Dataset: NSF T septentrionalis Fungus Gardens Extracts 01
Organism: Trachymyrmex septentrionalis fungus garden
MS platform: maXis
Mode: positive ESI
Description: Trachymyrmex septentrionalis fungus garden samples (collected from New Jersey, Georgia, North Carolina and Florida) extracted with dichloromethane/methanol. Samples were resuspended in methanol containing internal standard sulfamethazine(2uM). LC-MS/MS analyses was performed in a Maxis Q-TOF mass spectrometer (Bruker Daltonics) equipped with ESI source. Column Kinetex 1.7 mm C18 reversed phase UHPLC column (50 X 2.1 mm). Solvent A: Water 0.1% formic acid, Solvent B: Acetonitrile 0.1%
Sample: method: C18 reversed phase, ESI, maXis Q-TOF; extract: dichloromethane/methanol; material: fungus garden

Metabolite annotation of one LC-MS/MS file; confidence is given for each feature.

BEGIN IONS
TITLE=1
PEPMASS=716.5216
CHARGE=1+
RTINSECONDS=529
575.5029 100 C37H67O4+
576.5073 32
577.5113 14
239.2347 12
714.5327 10
263.2351 8
682.5173 6
313.2721 5 C19H37O3+
578.5174 5
306.2763 3
337.2720 3
502.3280 3
245.2275 2
502.4082 2
415.7759 2
502.4305 2
504.3381 2
END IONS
Level 3: PE 34:2 | C39H74NO8P | [M+H]+.

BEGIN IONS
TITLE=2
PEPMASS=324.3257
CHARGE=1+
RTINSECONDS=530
242.2479 100 C15H32NO+ (C6H10 lost)
243.2497 18
324.3297 10 C21H42NO+ precursor
242.2896 3
END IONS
C21H42NO+; most likely C21H41NO as [M+H]+. No structure assigned. Confidence 0.96.
Chance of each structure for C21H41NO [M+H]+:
  CCCCCCCCCCCCCCC(=O)NC1CCCCC1 (in silico), p=10%
  something else, p=90%

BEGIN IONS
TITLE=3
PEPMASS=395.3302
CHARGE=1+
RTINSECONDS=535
211.1485 100 C16H19+
253.1934 54
251.1779 53
209.1334 38
199.1488 37 C15H19+
213.1640 34 C16H21+
293.2242 33
197.1322 33 C15H17+
225.1644 30 C17H21+
252.1828 27
223.1501 25
212.1521 21
307.2394 21
183.1162 20 C14H15+
269.1902 20 C19H25O+
185.1320 20 C14H17+
377.3183 19 C28H41+ (H2O lost)
195.1141 17
227.1802 14 C17H23+
241.1586 11 C17H21O+
169.1016 11 C13H13+
182.1077 11
END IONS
Composition C28H43O+; not identified further. Confidence 1.00.
Chance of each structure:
  Cerevisterol, CC(C)C(C)C=CC(C)C1CCC2C3=CC(O)C4(O)CC(O)CCC4(C)C3CCC21C as [M+H-2H2O]+, p=16%
  ergosta-5,7,22,24(28)-tetraen-3beta-ol, C=C(C=CC(C)C1CCC2C3=CC=C4CC(O)CCC4(C)C3CCC21C)C(C)C as [M+H]+, p=14%
  2beta,3beta,12alpha-trihydroxyergosta-7,22-diene, CC(C)C(C)C=CC(C)C1CCC2C3=CCC4CC(O)C(O)CC4(C)C3CC(O)C21C as [M+H-2H2O]+, p=6%
  something else, p=64%

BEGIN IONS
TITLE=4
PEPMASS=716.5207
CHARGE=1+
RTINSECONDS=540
575.5019 100 C37H67O4+
573.4857 49 C37H65O4+
576.5056 36
574.4888 22
577.5109 14
313.2753 10 C22H35N+•
317.2458 10 C21H33O2+
239.2344 7
712.5988 4
658.4139 4
304.2583 4
336.2581 4
175.1462 4
245.2250 3
476.2572 3
578.5253 3
337.2731 3
306.1652 3
370.1831 3
306.2787 2
599.4971 2
263.2343 2
END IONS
phosphatidylethanolamine; PE 34:2; C39H74NO8P; [M+H]+.

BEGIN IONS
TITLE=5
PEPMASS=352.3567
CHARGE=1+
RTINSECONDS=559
270.2787 100 C17H36NO+ (C6H10 lost)
271.2816 22
352.3567 15 C23H46NO+ precursor
272.2829 2
END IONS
C23H46NO+; most likely C23H45NO as [M+H]+. No structure assigned. Confidence 0.91.
Chance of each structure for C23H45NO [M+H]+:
  N-cyclohexylheptadecanamide, CCCCCCCCCCCCCCCCC(=O)NC1CCCCC1, p=25%
  CCCCCCCCCCCCCCCC(=O)N(C)C1CCCCC1 (in silico), p=4%
  something else, p=71%

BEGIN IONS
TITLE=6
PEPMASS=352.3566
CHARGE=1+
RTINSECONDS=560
270.2783 100 C17H36NO+ (C6H10 lost)
271.2823 16
352.3571 11 C23H46NO+ precursor
END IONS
C23H46NO+; most likely C23H45NO as [M+H]+. No structure assigned. Confidence 0.91.
Chance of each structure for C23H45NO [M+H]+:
  N-cyclohexylheptadecanamide, CCCCCCCCCCCCCCCCC(=O)NC1CCCCC1, p=25%
  CCCCCCCCCCCCCCCC(=O)N(C)C1CCCCC1 (in silico), p=4%
  something else, p=71%

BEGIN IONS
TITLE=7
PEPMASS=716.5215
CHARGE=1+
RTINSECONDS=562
575.5023 100 C37H67O4+
576.5058 34
577.5167 21 C37H69O4+
712.6010 9
364.3521 8
599.5052 8
713.6385 7
621.4865 6 C34H70O7P+ (C5H5NO lost)
263.2357 5 C18H31O+
282.2754 5
713.5881 5
439.2251 5
337.2759 4
618.5491 4
411.7560 4
184.0734 4
713.5102 4
301.2539 4
621.4263 4
312.3206 4
352.3550 4
578.5181 3
END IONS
PE 34:2, C39H74NO8P, [M+H]+; phosphatidylethanolamine by its class-specific fragments.

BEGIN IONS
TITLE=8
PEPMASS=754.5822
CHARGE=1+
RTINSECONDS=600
276.2688 100 C19H34N+
280.2636 64 C18H34NO+
538.4987 54
556.5101 37 C37H66NO2+
376.3209 34 C24H42NO2+
277.2709 27
539.5012 21
510.5012 20 C36H64N+
526.4951 20
259.2437 18
496.3662 16
294.2787 16 C19H36NO+
557.5119 15
394.3309 13 C24H44NO3+
558.5242 12 C37H68NO2+
346.3104 10 C23H40NO+
498.3794 9 C28H52NO6+
377.3220 8
527.5025 7 C33H67O4+
540.5084 7
281.2657 7
511.5089 7 C33H67O3+
END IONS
C43H80NO9+; most likely C43H79NO9 as [M+H]+. No structure assigned. Confidence 0.98.

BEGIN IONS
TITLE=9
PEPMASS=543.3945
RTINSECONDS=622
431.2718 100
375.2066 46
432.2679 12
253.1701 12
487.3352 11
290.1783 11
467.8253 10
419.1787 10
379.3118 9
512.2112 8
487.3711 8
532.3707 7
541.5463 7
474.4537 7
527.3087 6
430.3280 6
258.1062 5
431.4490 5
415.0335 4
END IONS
Unknown.

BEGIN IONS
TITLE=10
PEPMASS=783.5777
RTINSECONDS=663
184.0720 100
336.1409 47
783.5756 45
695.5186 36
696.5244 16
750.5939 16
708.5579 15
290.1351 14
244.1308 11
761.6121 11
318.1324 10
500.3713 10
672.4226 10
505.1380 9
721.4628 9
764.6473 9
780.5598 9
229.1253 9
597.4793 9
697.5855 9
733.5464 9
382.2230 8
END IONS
Not annotated.

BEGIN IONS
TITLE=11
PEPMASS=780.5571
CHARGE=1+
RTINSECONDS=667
184.0736 100 C5H15NO4P+
760.6049 92
695.5172 84
761.6086 59
498.3745 49
762.6090 41
696.5247 23
750.5905 20
277.2150 19 C18H29O2+
777.6074 17
708.5341 17 C41H75NO6P+ (C3H4O2 lost)
776.6114 17
499.3738 14 C25H56O7P+
778.5503 13
778.6221 13
415.2802 12 C19H44O7P+
682.5130 12 C39H73NO6P+ (C5H6O2 lost)
751.5922 11
505.3455 11 C30H50O4P+
417.2965 11
500.3863 11 C28H55NO4P+
639.4865 10
END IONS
Lipid: PC 36:5 (C44H78NO8P, [M+H]+).

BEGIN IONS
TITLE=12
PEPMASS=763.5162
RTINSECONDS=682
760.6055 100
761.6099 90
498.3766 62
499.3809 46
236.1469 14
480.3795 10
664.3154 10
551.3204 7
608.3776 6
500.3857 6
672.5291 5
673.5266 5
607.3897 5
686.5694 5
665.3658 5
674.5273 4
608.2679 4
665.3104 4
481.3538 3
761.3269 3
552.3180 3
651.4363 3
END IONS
No annotation.

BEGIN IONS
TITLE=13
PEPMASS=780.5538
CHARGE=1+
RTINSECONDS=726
184.0730 100 C5H15NO4P+
760.6071 77
761.6102 36
695.5200 32
762.6191 19
597.4858 15
575.5016 14 C37H67O4+
207.9993 14
696.5255 12
498.3746 11
500.3947 10
708.5469 9
599.5020 7 C39H67O4+
496.3633 6
474.3878 6
502.4109 5
598.4738 5
591.5270 5
695.4414 5
499.3767 5
776.5891 4
600.5009 4 C38H66NO4+
END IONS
Fragments are those of a phosphatidylcholine. Mass fits PC 36:5, C44H78NO8P, as [M+H]+.

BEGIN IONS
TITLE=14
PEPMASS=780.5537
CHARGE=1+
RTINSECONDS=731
184.0746 100 C12H10NO+
760.6069 41
207.9974 36
597.4853 24
761.6034 23
575.5015 20 C37H67O4+
599.5120 9
695.5237 8
498.3873 8
780.5493 7 C44H79NO8P+ precursor
415.2235 7 C21H36O6P+
573.4848 7 C37H65O4+
598.4839 7 C38H64NO4+
184.1059 6
500.3954 6
185.0838 6
695.4500 6
763.6252 6
643.2590 5
510.3332 5 C28H49NO5P+
642.3372 5
762.6413 4
END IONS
PC 36:5, C44H78NO8P, [M+H]+; phosphatidylcholine by its class-specific fragments.
